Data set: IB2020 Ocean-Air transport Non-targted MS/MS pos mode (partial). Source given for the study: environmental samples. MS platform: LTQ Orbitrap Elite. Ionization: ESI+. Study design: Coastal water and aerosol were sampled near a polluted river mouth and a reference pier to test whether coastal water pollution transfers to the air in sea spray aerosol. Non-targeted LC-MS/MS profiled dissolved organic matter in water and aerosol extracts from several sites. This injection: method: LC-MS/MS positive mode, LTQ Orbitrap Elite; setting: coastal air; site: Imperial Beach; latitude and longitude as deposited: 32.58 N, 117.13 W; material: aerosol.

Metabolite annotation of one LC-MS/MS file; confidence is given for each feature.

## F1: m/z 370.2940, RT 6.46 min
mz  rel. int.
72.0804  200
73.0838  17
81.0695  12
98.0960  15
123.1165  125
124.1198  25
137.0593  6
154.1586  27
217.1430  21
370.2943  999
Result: Composition C21H40NO4+; not identified further. Class: Fatty Acyls.
Peak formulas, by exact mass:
- 72.0804: C4H10N+
- 81.0695: C6H9+
- 98.0960: C6H12N+
- 123.1165: C9H15+
- 154.1586: C10H20N+
- 217.1430: C11H21O4+ (loss of C10H19N)
- 370.2943: C21H40NO4+ precursor

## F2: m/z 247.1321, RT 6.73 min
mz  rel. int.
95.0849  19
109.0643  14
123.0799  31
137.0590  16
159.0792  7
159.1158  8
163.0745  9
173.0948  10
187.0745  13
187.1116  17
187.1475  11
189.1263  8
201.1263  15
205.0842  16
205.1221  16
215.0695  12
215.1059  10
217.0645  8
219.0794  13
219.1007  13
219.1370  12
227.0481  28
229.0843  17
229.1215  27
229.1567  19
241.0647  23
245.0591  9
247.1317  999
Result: Composition C15H19O3+; not identified further.
Peak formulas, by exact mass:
- 95.0849: C7H11+ (loss of C8H8O3)
- 109.0643: C7H9O+ (loss of C8H10O2)
- 123.0799: C8H11O+ (loss of C7H8O2)
- 137.0590: C8H9O2+ (loss of C7H10O)
- 159.0792: C11H11O+ (loss of C4H8O2)
- 159.1158: C12H15+ (loss of C3H4O3)
- 163.0745: C10H11O2+ (loss of C5H8O)
- 173.0948: C12H13O+ (loss of C3H6O2)
- 187.0745: C12H11O2+ (loss of C3H8O)
- 187.1116: C13H15O+ (loss of C2H4O2)
- 189.1263: C13H17O+ (loss of C2H2O2)
- 201.1263: C14H17O+ (loss of CH2O2)
- 205.0842: C12H13O3+ (loss of C3H6)
- 205.1221: C13H17O2+ (loss of C2H2O)
- 215.1059: C14H15O2+ (loss of CH4O)
- 219.1007: C13H15O3+ (loss of C2H4)
- 219.1370: C14H19O2+ (loss of CO)
- 229.1215: C15H17O2+ (loss of H2O)
- 247.1317: C15H19O3+ precursor

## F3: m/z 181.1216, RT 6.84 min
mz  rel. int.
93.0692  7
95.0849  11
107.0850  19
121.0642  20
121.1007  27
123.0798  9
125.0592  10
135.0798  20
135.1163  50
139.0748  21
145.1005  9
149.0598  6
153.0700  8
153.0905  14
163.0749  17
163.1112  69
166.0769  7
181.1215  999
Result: Composition C11H17O2+; not identified further.
Peak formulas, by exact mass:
- 93.0692: C7H9+ (loss of C4H8O2)
- 95.0849: C7H11+ (loss of C4H6O2)
- 107.0850: C8H11+ (loss of C3H6O2)
- 121.0642: C8H9O+ (loss of C3H8O)
- 121.1007: C9H13+ (loss of C2H4O2)
- 123.0798: C8H11O+ (loss of C3H6O)
- 125.0592: C7H9O2+ (loss of C4H8)
- 135.0798: C9H11O+ (loss of C2H6O)
- 135.1163: C10H15+ (loss of CH2O2)
- 139.0748: C8H11O2+ (loss of C3H6)
- 145.1005: C11H13+ (loss of 2 H2O)
- 153.0905: C9H13O2+ (loss of C2H4)
- 163.1112: C11H15O+ (loss of H2O)
- 181.1215: C11H17O2+ precursor
Structure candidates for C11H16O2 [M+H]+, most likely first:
- Dihydroactinidiolide, CC1(C)CCCC2(C)OC(=O)C=C12 26%
- 4,4-dimethyl-2-(2-oxopropyl)cyclohex-2-en-1-one, CC(=O)CC1=CC(C)(C)CCC1=O 3%
- none of these 71%

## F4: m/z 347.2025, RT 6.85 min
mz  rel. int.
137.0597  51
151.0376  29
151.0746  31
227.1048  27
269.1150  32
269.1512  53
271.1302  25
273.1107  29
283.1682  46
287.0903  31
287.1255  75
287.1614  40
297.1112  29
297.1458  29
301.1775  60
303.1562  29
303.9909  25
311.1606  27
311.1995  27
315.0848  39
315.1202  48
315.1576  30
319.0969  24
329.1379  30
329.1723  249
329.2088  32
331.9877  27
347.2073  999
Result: Unassigned.

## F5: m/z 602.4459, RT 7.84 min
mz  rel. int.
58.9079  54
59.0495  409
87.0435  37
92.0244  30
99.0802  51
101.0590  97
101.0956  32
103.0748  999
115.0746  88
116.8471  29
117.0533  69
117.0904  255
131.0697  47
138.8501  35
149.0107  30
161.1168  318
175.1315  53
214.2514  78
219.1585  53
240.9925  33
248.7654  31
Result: C29H64NO11+; most likely C29H60O11 as [M+NH4]+. No structure assigned. Class: Organooxygen compounds.
Peak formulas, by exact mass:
- 59.0495: C3H7O+
- 99.0802: C6H11O+
- 101.0590: C5H9O2+
- 103.0748: C5H11O2+
- 115.0746: C6H11O2+
- 117.0533: C5H9O3+
- 117.0904: C6H13O2+
- 131.0697: C6H11O3+
- 161.1168: C8H17O3+
- 175.1315: C9H19O3+
- 214.2514: C14H32N+
- 219.1585: C11H23O4+
Structure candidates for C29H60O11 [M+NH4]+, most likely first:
- CC(O)COC(C)COC(C)COC(C)COC(C)COC(C)COC(C)COC(C)COC(C)COCCO (in silico) 9%
- CCOCC(O)COC(C)COC(C)COC(C)COC(C)COC(C)COC(C)COC(C)COC(C)CO 4%
- none of these 87%

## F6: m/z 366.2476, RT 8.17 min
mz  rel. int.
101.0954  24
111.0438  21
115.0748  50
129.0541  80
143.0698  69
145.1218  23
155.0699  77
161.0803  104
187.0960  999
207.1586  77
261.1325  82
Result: C17H36NO7+; most likely C17H32O7 as [M+NH4]+. No structure assigned.
Peak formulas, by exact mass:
- 115.0748: C6H11O2+
- 129.0541: C6H9O3+
- 143.0698: C7H11O3+
- 155.0699: C8H11O3+
- 161.0803: C7H13O4+
- 187.0960: C9H15O4+ (loss of C8H21NO3)
- 207.1586: C10H23O4+ (loss of C7H13NO3)
Structure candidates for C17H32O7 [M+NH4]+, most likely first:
- CCCCOCCOCCOCCOC(=O)CCCCC(=O)OC (in silico) 15%
- none of these 85%

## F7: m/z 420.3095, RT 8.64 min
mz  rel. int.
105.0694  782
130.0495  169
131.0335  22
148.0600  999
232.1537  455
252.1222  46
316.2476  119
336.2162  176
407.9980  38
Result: C25H42NO4+; most likely C25H41NO4 as [M+H]+. No structure assigned. Class: Carboxylic acids and derivatives.
Peak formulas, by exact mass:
- 105.0694: C8H9+
- 130.0495: C5H8NO3+
- 148.0600: C5H10NO4+
- 232.1537: C11H22NO4+ (loss of C14H20)
- 252.1222: C13H18NO4+ (loss of C12H24)
- 316.2476: C17H34NO4+ (loss of C8H8)
- 336.2162: C19H30NO4+ (loss of C6H12)

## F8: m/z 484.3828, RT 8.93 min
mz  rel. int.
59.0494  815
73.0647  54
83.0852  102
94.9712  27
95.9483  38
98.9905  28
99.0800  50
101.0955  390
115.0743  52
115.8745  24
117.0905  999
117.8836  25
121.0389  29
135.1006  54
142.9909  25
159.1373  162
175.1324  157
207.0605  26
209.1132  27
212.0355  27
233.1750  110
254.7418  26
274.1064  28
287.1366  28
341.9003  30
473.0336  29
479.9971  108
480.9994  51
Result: C24H54NO8+; most likely C24H50O8 as [M+NH4]+. No structure assigned. Class: Organooxygen compounds.
Peak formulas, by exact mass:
- 59.0494: C3H7O+
- 73.0647: C4H9O+
- 83.0852: C6H11+
- 99.0800: C6H11O+
- 101.0955: C6H13O+
- 115.0743: C6H11O2+
- 117.0905: C6H13O2+
- 135.1006: C6H15O3+
- 159.1373: C9H19O2+
- 175.1324: C9H19O3+
Structure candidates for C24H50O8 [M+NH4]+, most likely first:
- CCCOC(C)COC(C)COC(C)COC(C)COC(C)COC(C)COC(C)CO 33%
- CC(O)COC(C)COC(C)COC(C)COC(C)COC(C)COC(C)COC(C)C (in silico) 13%
- none of these 54%

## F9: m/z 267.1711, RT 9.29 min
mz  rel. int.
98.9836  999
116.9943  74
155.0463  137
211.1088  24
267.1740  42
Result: Tributyl phosphate, CCCCOP(=O)(OCCCC)OCCCC; C12H27O4P, [M+H]+. No standard was run.
Peak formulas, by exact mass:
- 98.9836: H4O4P+ (loss of C12H24)
- 155.0463: C4H12O4P+ (loss of C8H16)
- 267.1740: C12H28O4P+ precursor
Structure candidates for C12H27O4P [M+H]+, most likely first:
- Tributyl phosphate, CCCCOP(=O)(OCCCC)OCCCC 90%
- none of these 10%

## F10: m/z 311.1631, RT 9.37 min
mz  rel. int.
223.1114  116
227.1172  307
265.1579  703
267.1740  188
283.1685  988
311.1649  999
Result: Composition C20H23O3+; not identified further.
Peak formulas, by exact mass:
- 223.1114: C16H15O+ (loss of C4H8O2)
- 265.1579: C19H21O+ (loss of CH2O2)
- 267.1740: C19H23O+ (loss of CO2)
- 283.1685: C19H23O2+ (loss of CO)
- 311.1649: C20H23O3+ precursor

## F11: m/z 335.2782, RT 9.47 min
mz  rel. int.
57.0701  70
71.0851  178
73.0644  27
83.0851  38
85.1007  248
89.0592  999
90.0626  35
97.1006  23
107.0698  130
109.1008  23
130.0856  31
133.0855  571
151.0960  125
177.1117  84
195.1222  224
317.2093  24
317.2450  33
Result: C18H39O5+; most likely C18H38O5 as [M+H]+. No structure assigned. Class: Organooxygen compounds.
Peak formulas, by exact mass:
- 57.0701: C4H9+
- 71.0851: C5H11+
- 85.1007: C6H13+
- 107.0698: C4H11O3+
- 151.0960: C6H15O4+ (loss of C12H24O)
- 195.1222: C8H19O5+ (loss of C10H20)
Structure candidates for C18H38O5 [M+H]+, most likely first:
- 2-[2-[2-(2-decoxyethoxy)ethoxy]ethoxy]ethanol, CCCCCCCCCCOCCOCCOCCOCCO 30%
- 2-[2-[2-[2-(3-methylnonoxy)ethoxy]ethoxy]ethoxy]ethanol, CCCCCCC(C)CCOCCOCCOCCOCCO 7%
- 2-[2-[2-[2-(8-methylnonoxy)ethoxy]ethoxy]ethoxy]ethanol, CC(C)CCCCCCCOCCOCCOCCOCCO 6%
- 2-[2-[2-[2-(7-methylnonoxy)ethoxy]ethoxy]ethoxy]ethanol, CCC(C)CCCCCCOCCOCCOCCOCCO 3%
- none of these 54%

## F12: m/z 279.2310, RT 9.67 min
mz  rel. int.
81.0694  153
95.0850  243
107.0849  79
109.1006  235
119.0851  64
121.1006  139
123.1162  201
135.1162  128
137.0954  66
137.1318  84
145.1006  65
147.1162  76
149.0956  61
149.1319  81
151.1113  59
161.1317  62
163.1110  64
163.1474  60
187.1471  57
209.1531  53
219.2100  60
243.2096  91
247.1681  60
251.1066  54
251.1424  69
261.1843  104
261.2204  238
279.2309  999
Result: Composition C18H31O2+; not identified further.
Peak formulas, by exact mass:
- 81.0694: C6H9+ (loss of C12H22O2)
- 95.0850: C7H11+ (loss of C11H20O2)
- 107.0849: C8H11+ (loss of C10H20O2)
- 109.1006: C8H13+ (loss of C10H18O2)
- 119.0851: C9H11+ (loss of C9H20O2)
- 121.1006: C9H13+ (loss of C9H18O2)
- 123.1162: C9H15+ (loss of C9H16O2)
- 135.1162: C10H15+ (loss of C8H16O2)
- 137.0954: C9H13O+ (loss of C9H18O)
- 137.1318: C10H17+ (loss of C8H14O2)
- 145.1006: C11H13+ (loss of C7H18O2)
- 147.1162: C11H15+ (loss of C7H16O2)
- 149.0956: C10H13O+ (loss of C8H18O)
- 149.1319: C11H17+ (loss of C7H14O2)
- 151.1113: C10H15O+ (loss of C8H16O)
- 161.1317: C12H17+ (loss of C6H14O2)
- 163.1110: C11H15O+ (loss of C7H16O)
- 163.1474: C12H19+ (loss of C6H12O2)
- 209.1531: C13H21O2+ (loss of C5H10)
- 219.2100: C16H27+ (loss of C2H4O2)
- 243.2096: C18H27+ (loss of 2 H2O)
- 261.2204: C18H29O+ (loss of H2O)
- 279.2309: C18H31O2+ precursor
